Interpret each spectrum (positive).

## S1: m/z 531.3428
81.0701	21 (C6H9+)
84.0446	32 (C4H6NO+)
95.0857	7 (C7H11+)
114.0552	54 (C5H8NO2+)
130.0501	32
137.1327	22 (C10H17+)
142.0501	100
156.0657	9 (C7H10NO3+)
198.1127	8 (C10H16NO3+)
210.1127	8 (C11H16NO3+)
266.1755	45 (C15H24NO3+)
Interpretation: Ion formula C30H47N2O6+; adduct and structure open. (p = 0.98). Elutes at 8.1 min.
Ranked candidates for C15H23NO3 [2M+H]+: 0.10 CC(C)=CCCC(C)=CCN1C(=O)CCC1C(=O)O (in silico) | 0.90 something else

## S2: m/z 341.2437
84.0446	2
91.0544	5 (C7H7+)
93.0700	90 (C7H9+)
107.0857	21 (C8H11+)
114.0551	4 (C5H8NO2+)
130.0501	4
135.1170	100 (C10H15+)
142.0500	5
264.1597	28 (C15H22NO3+ (loss of C3H11NO))
Interpretation: Ion formula probably C18H33N2O4+. (p = 0.81). Elutes at 6.7 min.

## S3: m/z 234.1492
91.0542	7 (C7H7+)
93.0700	85 (C7H9+)
107.0856	51 (C8H11+)
135.1169	100 (C10H15+ (loss of C4H5NO2))
155.0706	4
173.0811	7
188.0920	6
217.1073	12
234.1492	3 (C14H20NO2+ precursor)
Interpretation: Ion formula C14H20NO2+; adduct and structure open. (p = 0.99). Elutes at 7.0 min.

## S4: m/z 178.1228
79.0546	13 (C6H7+ (loss of C5H9NO))
88.0217	2
91.0544	2
121.1014	5 (C9H13+ (loss of C2H3NO))
147.0806	63 (C10H11O+ (loss of CH5N))
178.1229	100 (C11H16NO+ precursor)
Interpretation: Ion formula C11H16NO+; adduct and structure open. (p = 1.00). Elutes at 7.3 min.

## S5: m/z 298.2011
79.0546	5 (C6H7+)
81.0701	100 (C6H9+)
84.0447	19 (C4H6NO+)
95.0857	22 (C7H11+)
114.0549	11 (C5H8NO2+)
116.0708	22 (C5H10NO2+)
130.0501	21
137.1326	15 (C10H17+)
142.0501	19
145.0498	4 (C6H9O4+)
162.0763	39 (C6H12NO4+)
266.1750	7 (C15H24NO3+ (loss of CH4O))
298.2003	3 (C16H28NO4+ precursor)
Interpretation: Likely formula C16H27NO4 ([M+H]+, ion C16H28NO4+). (p = 0.97). Elutes at 6.7 min.
Ranked candidates for C16H27NO4 [M+H]+: 0.16 COC(=O)CCC(NCC=C(C)CCC=C(C)C)C(=O)O (in silico) | 0.84 something else

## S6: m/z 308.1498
83.0494	22 (C5H7O+)
96.0446	2
98.0602	15 (C5H8NO+)
119.0856	3
128.0708	100 (C6H10NO2+)
136.0759	4
137.0958	3
144.0658	6 (C6H10NO3+)
147.0806	7 (C10H11O+)
156.0657	45 (C7H10NO3+)
163.0756	14 (C10H11O2+)
164.0706	3
164.1075	3
165.0913	4 (C10H13O2+)
180.1021	3
196.0967	3
198.1127	6 (C10H16NO3+)
202.1229	3
230.1178	4
262.1440	5 (C15H20NO3+ (loss of CH2O2))
290.1390	50 (C16H20NO4+ (loss of H2O))
308.1505	8 (C16H22NO5+ precursor)
Interpretation: Ion formula C16H22NO5+; adduct and structure open. Likely class: Carboxylic acids and derivatives. (p = 1.00). Elutes at 7.9 min.

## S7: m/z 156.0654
82.0654	50 (C5H8N+ (loss of C2H2O3))
84.0446	100 (C4H6NO+ (loss of C3H4O2))
110.0602	23 (C6H8NO+ (loss of CH2O2))
113.1074	10
114.0552	3
128.0707	20 (C6H10NO2+ (loss of CO))
156.0659	12 (C7H10NO3+ precursor)
Interpretation: Ion formula C7H10NO3+; adduct and structure open. (p = 0.99). Elutes at 7.4 min.
Ranked candidates: 0.30 allomethadione, C=CCN1C(=O)OC(C)C1=O as [M+H]+ | 0.08 4-amino-5,6-dioxoheptanoic acid, CC(=O)C(=O)C(N)CCC(=O)O as [M+H-H2O]+ | 0.03 2-amino-5-ethenoxy-5-oxopentanoic acid, C=COC(=O)CCC(N)C(=O)O as [M+H-H2O]+ | 0.03 CC(=O)C(=O)NCCCC(=O)O as [M+H-H2O]+ (in silico) | 0.56 something else

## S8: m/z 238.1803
81.0701	20 (C6H9+)
84.0446	16 (C4H6NO+)
85.0286	4 (C4H5O2+)
86.0600	2
93.0701	2
95.0855	7 (C7H11+)
96.0445	52 (C5H6NO+)
98.0603	13 (C5H8NO+)
102.0552	11 (C4H8NO2+)
107.0857	2
109.0650	3
110.0604	3
114.0551	100 (C5H8NO2+)
135.1167	11 (C10H15+)
137.1327	19 (C10H17+)
152.1067	6 (C9H14NO+ (loss of C5H10O))
164.1074	3
170.1176	7 (C9H16NO2+ (loss of C5H8))
182.1172	5 (C10H16NO2+ (loss of C4H8))
220.1699	30 (C14H22NO+ (loss of H2O))
238.1804	100 (C14H24NO2+ precursor)
Interpretation: Ion formula C14H24NO2+; adduct and structure open. (p = 0.99). Elutes at 8.1 min.

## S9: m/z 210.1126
81.0701	16 (C6H9+)
84.0446	28 (C4H6NO+)
114.0551	61 (C5H8NO2+ (loss of C6H8O))
130.0501	8
139.1231	15
142.0501	100
167.1543	9
210.1128	32 (C11H16NO3+ precursor)
Interpretation: Ion formula C11H16NO3+; adduct and structure open. Likely class: Carboxylic acids and derivatives. (p = 0.99). Elutes at 7.4 min.

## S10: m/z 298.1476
81.0701	37 (C6H9+)
83.0857	3
84.0446	3
95.0856	7 (C7H11+)
116.0708	3
121.1014	3
123.1169	100 (C9H15+)
130.0500	3
137.1328	2
141.1275	56 (C9H17O+)
142.0500	3
162.0762	6
262.1266	4 (C15H20NOS+ (loss of 2 H2O))
280.1369	12 (C15H22NO2S+ (loss of H2O))
298.1475	21 (C15H24NO3S+ precursor)
Interpretation: Ion formula probably C15H24NO3S+. (p = 0.84). Elutes at 7.0 min.

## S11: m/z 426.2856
79.0546	7 (C6H7+)
80.9481	2
81.0701	100 (C6H9+)
84.0446	18 (C4H6NO+)
95.0857	23 (C7H11+)
97.1012	5 (C7H13+)
102.0551	24 (C4H8NO2+)
107.0856	15 (C8H11+)
125.0963	37 (C8H13O+)
130.0501	22
137.1328	13 (C10H17+)
143.1069	30 (C8H15O2+)
148.0606	77 (C5H10NO4+)
272.1498	6 (C13H22NO5+)
284.1858	4 (C15H26NO4+)
290.1602	29 (C13H24NO6+)
426.2854	10 (C23H40NO6+ precursor)
Interpretation: Likely formula C23H39NO6 ([M+H]+, ion C23H40NO6+). (p = 0.74). Elutes at 6.6 min.

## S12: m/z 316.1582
81.0701	17 (C6H9+)
83.0857	3
95.0856	3
114.0551	5 (C5H8NO2+)
121.1013	3
123.1169	100 (C9H15+)
141.1275	73 (C9H17O+)
142.0500	3
158.0273	3
160.0607	9 (C6H10NO4+)
262.1263	4 (C15H20NOS+ (loss of 3 H2O))
280.1367	14 (C15H22NO2S+ (loss of 2 H2O))
298.1475	48 (C15H24NO3S+ (loss of H2O))
Interpretation: Likely formula C15H25NO4S ([M+H]+, ion C15H26NO4S+). (p = 0.87). Elutes at 7.0 min.

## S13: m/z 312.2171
79.0546	5 (C6H7+)
81.0702	100 (C6H9+)
84.0447	17 (C4H6NO+)
95.0856	25 (C7H11+)
116.0708	20 (C5H10NO2+)
137.1327	8 (C10H17+)
144.0658	36 (C6H10NO3+)
158.0814	9 (C7H12NO3+)
159.0652	7 (C7H11O4+)
176.0920	53 (C7H14NO4+)
294.1886	3
312.2177	3 (C17H30NO4+ precursor)
Interpretation: Ion formula C17H30NO4+; adduct and structure open. (p = 0.99). Elutes at 6.8 min.

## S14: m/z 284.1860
79.0545	3
81.0701	77 (C6H9+)
84.0446	48 (C4H6NO+)
95.0857	27 (C7H11+)
102.0551	3
114.0551	68 (C5H8NO2+)
130.0501	45
137.1327	51 (C10H17+)
142.0501	100
148.0606	15 (C5H10NO4+)
156.0657	4
198.1127	5 (C10H16NO3+ (loss of C5H10O))
210.1127	4 (C11H16NO3+ (loss of C4H10O))
238.1804	2
266.1754	20 (C15H24NO3+ (loss of H2O))
284.1859	21 (C15H26NO4+ precursor)
Interpretation: Ion formula C15H26NO4+; adduct and structure open. (p = 1.00). Elutes at 6.8 min.

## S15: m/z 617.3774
152.0320	3
164.0320	15 (C6H7NNaO3+)
288.1573	56 (C15H23NNaO3+)
320.1836	100 (C16H27NNaO4+)
Interpretation: Likely formula C16H27NO4 ([2M+Na]+, ion C32H54N2NaO8+). Likely class: Carboxylic acids and derivatives. This ion alone may not settle the call. (p = 0.92). Elutes at 7.5 min.

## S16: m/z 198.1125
84.0446	25 (C4H6NO+)
89.9623	3
93.0696	3
114.0551	44 (C5H8NO2+ (loss of C5H8O))
130.0501	18
138.0915	4 (C8H12NO+ (loss of C2H4O2))
142.0500	100
152.1072	5 (C9H14NO+ (loss of CH2O2))
154.1420	4
166.0859	5 (C9H12NO2+ (loss of CH4O))
198.1125	95 (C10H16NO3+ precursor)
Interpretation: Ion formula C10H16NO3+; adduct and structure open. Likely class: Carboxylic acids and derivatives. Possibly formed in the source. (p = 1.00). Elutes at 7.5 min.

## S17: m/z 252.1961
80.9482	7
81.0701	26 (C6H9+)
84.0446	26 (C4H6NO+)
93.0700	6 (C7H9+)
95.0857	8 (C7H11+)
96.0446	31 (C5H6NO+)
98.0602	100 (C5H8NO+)
101.0600	3
107.0858	4 (C8H11+)
114.0549	3
114.9934	3
116.0707	9 (C5H10NO2+)
124.0758	3
128.0709	32 (C6H10NO2+)
135.1168	12 (C10H15+)
137.1323	8 (C10H17+)
152.1068	18 (C9H14NO+)
164.1068	5 (C10H14NO+ (loss of C5H12O))
184.1330	4
196.1329	5 (C11H18NO2+ (loss of C4H8))
220.1697	42 (C14H22NO+ (loss of CH4O))
252.1959	58 (C15H26NO2+ precursor)
Interpretation: Ion formula C15H26NO2+; adduct and structure open. (p = 1.00). Elutes at 7.3 min.

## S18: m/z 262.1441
84.0445	6 (C4H6NO+)
90.9767	7
91.0545	9 (C7H7+)
105.0699	24 (C8H9+)
107.0853	3
114.0550	10 (C5H8NO2+)
130.0494	3
131.0856	3
133.1013	100 (C10H13+)
142.0499	9
149.0964	4 (C10H13O+)
168.0650	6 (C8H10NO3+ (loss of C7H10))
192.9389	2
213.8236	2
218.1504	2
232.7884	2
244.1327	3
262.1437	68 (C15H20NO3+ precursor)
Interpretation: Ion formula C15H20NO3+; adduct and structure open. (p = 0.98). Elutes at 7.3 min.

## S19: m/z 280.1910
81.0703	4
84.0446	11 (C4H6NO+)
91.0544	7 (C7H7+)
93.0701	5 (C7H9+)
98.0602	3
105.0701	17 (C8H9+)
107.0856	7 (C8H11+)
109.0651	7 (C7H9O+)
109.1015	6 (C8H13+)
114.0551	12 (C5H8NO2+)
123.0806	28 (C8H11O+)
128.0707	23 (C6H10NO2+)
130.0502	5
131.0851	3
133.1013	100 (C10H13+)
137.1326	7 (C10H17+)
142.0500	11
144.0657	7 (C6H10NO3+)
151.1119	81 (C10H15O+)
156.0657	22 (C7H10NO3+)
262.1442	71
280.1910	24 (C16H26NO3+ precursor)
Interpretation: Ion formula C16H26NO3+; adduct and structure open. (p = 0.90). Elutes at 7.3 min.

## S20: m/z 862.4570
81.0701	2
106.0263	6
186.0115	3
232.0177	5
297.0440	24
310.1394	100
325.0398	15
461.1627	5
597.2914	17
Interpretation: Unknown. Elutes at 8.1 min.

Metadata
Instrument: Q Exactive
Study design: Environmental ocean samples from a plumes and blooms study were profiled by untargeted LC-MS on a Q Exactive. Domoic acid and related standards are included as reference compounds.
Material: L-NGG
Method: Q Exactive LC-MS
Run type: standard
Dataset: 220420 PlumesBlooms EnvMetabOrbi
Keywords: Ocean
MassIVE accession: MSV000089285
